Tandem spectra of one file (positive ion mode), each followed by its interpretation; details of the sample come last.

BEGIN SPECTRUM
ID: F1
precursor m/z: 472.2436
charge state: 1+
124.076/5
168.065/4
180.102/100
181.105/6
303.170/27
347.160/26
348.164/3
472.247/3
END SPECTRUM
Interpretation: No annotation. tR 226 s.

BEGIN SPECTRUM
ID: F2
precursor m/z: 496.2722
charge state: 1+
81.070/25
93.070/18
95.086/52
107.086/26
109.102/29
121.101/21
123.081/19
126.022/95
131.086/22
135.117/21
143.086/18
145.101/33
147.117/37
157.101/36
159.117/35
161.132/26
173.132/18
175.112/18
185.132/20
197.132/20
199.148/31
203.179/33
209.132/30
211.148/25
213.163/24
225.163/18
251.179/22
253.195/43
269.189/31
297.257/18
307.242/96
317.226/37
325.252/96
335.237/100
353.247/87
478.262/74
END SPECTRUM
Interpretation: Composition C26H42NO6S+; not identified further. tR 231 s.
Fragment ions: 478.262 = C26H40NO5S+ (H2O lost); 353.247 = C24H33O2+; 335.237 = C24H31O+; 325.252 = C23H33O+; 317.226 = C24H29+; 307.242 = C23H31+; 297.257 = C22H33+; 269.189 = C19H25O+; 253.195 = C19H25+; 251.179 = C19H23+; 225.163 = C17H21+; 213.163 = C16H21+; 211.148 = C16H19+; 209.132 = C16H17+; 203.179 = C15H23+; 199.148 = C15H19+; 197.132 = C15H17+; 185.132 = C14H17+; 175.112 = C12H15O+; 173.132 = C13H17+; 161.132 = C12H17+; 159.117 = C12H15+; 157.101 = C12H13+; 147.117 = C11H15+; 145.101 = C11H13+; 143.086 = C11H11+; 135.117 = C10H15+; 131.086 = C10H11+; 126.022 = C2H8NO3S+; 123.081 = C8H11O+; 121.101 = C9H13+; 109.102 = C8H13+; 107.086 = C8H11+; 95.086 = C7H11+; 93.070 = C7H9+; 81.070 = C6H9+

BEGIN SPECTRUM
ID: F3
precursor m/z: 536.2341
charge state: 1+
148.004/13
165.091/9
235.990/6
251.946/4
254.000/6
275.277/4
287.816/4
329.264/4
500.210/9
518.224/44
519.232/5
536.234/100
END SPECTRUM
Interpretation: Unassigned. tR 249 s.

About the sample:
Species: Rattus norvegicus
Instrument: Q Exactive
Preparation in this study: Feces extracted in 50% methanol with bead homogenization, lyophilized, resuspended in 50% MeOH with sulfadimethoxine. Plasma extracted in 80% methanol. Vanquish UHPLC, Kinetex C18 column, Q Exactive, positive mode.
Strain: Sprague Dawley
Sleep: ad libitum
Latitude and longitude as deposited: 42.06 N, 87.67 W
Method: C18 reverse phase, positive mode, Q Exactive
Treatment: prebiotic diet (GOS and polydextrose)
Material: feces
Time: time point 4
Extract: methanol-water methanol-water (1:1)
Dataset: ONR Primary - Stool and Plasma
